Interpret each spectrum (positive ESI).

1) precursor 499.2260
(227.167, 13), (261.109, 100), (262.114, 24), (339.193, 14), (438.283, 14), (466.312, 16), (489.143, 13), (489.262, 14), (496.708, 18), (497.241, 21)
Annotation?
C26H36NaO8+; most likely C13H18O4 as [2M+Na]+. No structure assigned. Class: Benzene and substituted derivatives. This ion alone may not settle the call. Estimated probability 0.93. It comes off at 4.1 min.

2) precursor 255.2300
(97.100, 37) <C7H13+>, (109.100, 40) <C8H13+>, (111.122, 33), (121.104, 47), (135.118, 46) <C10H15+>, (171.135, 34), (219.209, 100) <C16H27+>, (237.220, 90) <C16H29O+>, (238.222, 48), (255.230, 81) <C16H31O2+ precursor>
What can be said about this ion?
The ion is C16H31O2+. Estimated probability 0.97. It comes off at 7.3 min.

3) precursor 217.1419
(97.099, 23) <C7H13+>, (107.087, 8) <C8H11+>, (125.094, 34), (135.078, 20), (153.092, 29) <C9H13O2+>, (171.105, 14), (171.138, 17) <C10H19O2+>, (189.114, 13) <C9H17O4+>, (199.132, 53) <C11H19O3+>, (217.144, 100) <C11H21O4+ precursor>
What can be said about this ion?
C11H21O4+; most likely C11H20O4 as [M+H]+. No structure assigned. Estimated probability 0.90. It comes off at 4.4 min.
Chance of each structure for C11H20O4 [M+H]+: azelaic acid monoethyl ester, CCOC(=O)CCCCCCCC(=O)O, p=0.54 | Undecanedioic acid, O=C(O)CCCCCCCCCC(=O)O, p=0.03 | not listed, p=0.43

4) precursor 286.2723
(95.084, 11) <C7H11+>, (97.099, 6) <C7H13+>, (106.085, 15) <C4H12NO2+>, (115.069, 6), (149.141, 7), (238.253, 13) <C16H32N+>, (250.249, 15), (268.263, 100) <C17H34NO+>, (269.266, 15), (284.121, 7)
What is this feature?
C17H36NO2+; most likely C17H35NO2 as [M+H]+. No structure assigned. Estimated probability 0.91. It comes off at 5.3 min.

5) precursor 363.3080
(89.060, 32), (99.115, 9) <C7H15+>, (107.067, 12), (133.087, 30), (177.112, 19), (178.114, 11), (195.123, 51) <C8H19O5+>, (196.125, 11), (361.364, 21), (363.311, 100) <C20H43O5+ precursor>
Which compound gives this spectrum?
C20H43O5+; most likely C20H42O5 as [M+H]+. No structure assigned. Class: Organooxygen compounds. Estimated probability 0.92. It comes off at 6.8 min.
Chance of each structure for C20H42O5 [M+H]+: 3,6,9,12-Tetraoxatetracosan-1-ol, CCCCCCCCCCCCOCCOCCOCCOCCO, p=0.30 | 2-[2-[2-[2-(9-methylundecoxy)ethoxy]ethoxy]ethoxy]ethanol, CCC(C)CCCCCCCCOCCOCCOCCOCCO, p=0.03 | not listed, p=0.67

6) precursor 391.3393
(89.058, 26), (99.114, 5), (133.086, 26), (177.111, 13), (195.122, 59) <C8H19O5+>, (196.125, 12), (197.224, 4) <C14H29+>, (241.248, 8), (285.279, 5) <C18H37O2+>, (391.341, 100) <C22H47O5+ precursor>
Annotation?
C22H47O5+; most likely C22H46O5 as [M+H]+. No structure assigned. Class: Organooxygen compounds. Estimated probability 0.96. It comes off at 7.5 min.
Chance of each structure for C22H46O5 [M+H]+: 2-[2-[2-(2-tetradecoxyethoxy)ethoxy]ethoxy]ethanol, CCCCCCCCCCCCCCOCCOCCOCCOCCO, p=0.48 | not listed, p=0.52

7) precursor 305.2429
(89.058, 6), (91.049, 4), (111.080, 5) <C7H11O+>, (212.234, 5), (219.173, 4), (247.240, 6), (284.165, 5), (297.262, 4), (305.244, 100) <C18H34NaO2+ precursor>
Annotation?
The ion is C18H34NaO2+. This ion alone may not settle the call. Estimated probability 0.98. It comes off at 7.9 min.

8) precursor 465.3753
(89.059, 54), (99.115, 12) <C7H15+>, (133.084, 69), (177.111, 40), (183.210, 11) <C13H27+>, (221.138, 10), (271.262, 24) <C17H35O2+>, (283.175, 44) <C12H27O7+>, (421.351, 11) <C23H49O6+>, (465.377, 100) <C25H53O7+ precursor>
Best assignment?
C25H53O7+; most likely C25H52O7 as [M+H]+. No structure assigned. Estimated probability 0.96. It comes off at 7.1 min.
Chance of each structure for C25H52O7 [M+H]+: CCCCCCCCCCCCCOCCOCCOCCOCCOCCOCCO, p=0.34 | CC(C)CCCCCCCCCCOCCOCCOCCOCCOCCOCCO, p=0.13 | not listed, p=0.53

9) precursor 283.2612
(85.100, 22) <C6H13+>, (95.085, 23) <C7H11+>, (129.090, 19) <C7H13O2+>, (139.111, 24) <C9H15O+>, (153.125, 34) <C10H17O+>, (171.137, 20) <C10H19O2+>, (247.242, 67) <C18H31+>, (265.252, 100) <C18H33O+>, (266.255, 28), (283.264, 46) <C18H35O2+ precursor>
Which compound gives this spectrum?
The ion is C18H35O2+. Estimated probability 1.00. It comes off at 8.0 min.

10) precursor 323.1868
(95.084, 17) <C7H11+>, (96.086, 5), (99.117, 3), (109.100, 14) <C8H13+>, (123.116, 6) <C9H15+>, (165.164, 3), (183.173, 100) <C12H23O+>, (184.177, 7)
Best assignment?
C15H31O5S+; most likely C15H30O5S as [M+H]+. No structure assigned. Estimated probability 0.95. It comes off at 5.0 min.
Chance of each structure for C15H30O5S [M+H]+: 3-dodecanoyloxypropane-1-sulfonic acid, CCCCCCCCCCCC(=O)OCCCS(=O)(=O)O, p=0.23 | not listed, p=0.77

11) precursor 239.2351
(81.069, 36) <C6H9+>, (83.084, 26) <C6H11+>, (85.063, 15) <C5H9O+>, (85.100, 56) <C6H13+>, (95.085, 100) <C7H11+>, (97.099, 23) <C7H13+>, (109.101, 29) <C8H13+>, (113.132, 21) <C8H17+>, (123.117, 25) <C9H15+>, (239.238, 15) <C16H31O+ precursor>
What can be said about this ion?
The ion is C16H31O+. Class: Fatty Acyls. Estimated probability 1.00. It comes off at 7.8 min.

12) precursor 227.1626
(109.100, 17) <C8H13+>, (123.078, 20), (125.095, 15) <C8H13O+>, (127.111, 100) <C8H15O+>, (134.104, 13), (151.111, 28) <C10H15O+>, (191.142, 30) <C13H19O+>, (209.152, 62) <C13H21O2+>, (210.153, 17), (227.163, 51) <C13H23O3+ precursor>
Identity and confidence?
C13H23O3+; most likely C13H22O3 as [M+H]+. No structure assigned. Estimated probability 0.92. It comes off at 3.0 min.

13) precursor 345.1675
(131.048, 14) <C9H7O+>, (133.062, 19), (135.085, 12), (137.059, 100) <C8H9O2+>, (138.062, 20), (151.075, 27) <C9H11O2+>, (163.076, 68) <C10H11O2+>, (295.134, 23) <C19H19O3+>, (327.161, 35) <C20H23O4+>, (328.161, 26)
Best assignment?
The ion is C20H25O5+. Estimated probability 0.97. It comes off at 3.0 min.
Chance of each structure: Secoisolariciresinol, COc1cc(CC(CO)C(CO)Cc2ccc(O)c(OC)c2)ccc1O as [M+H-H2O]+, p=0.19 | 3,4-Divanillyltetrahydrofuran, COc1cc(CC2COCC2Cc2ccc(O)c(OC)c2)ccc1O as [M+H]+, p=0.08 | not listed, p=0.73

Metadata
Organism or sample type: Homo sapiens
Acquired on: maXis
Material: hand skin swab
Extract: ethanol-water (1:1)
Time: 4 months after first collection (Time2)
Method: maXis Impact, ESI positive
Dataset: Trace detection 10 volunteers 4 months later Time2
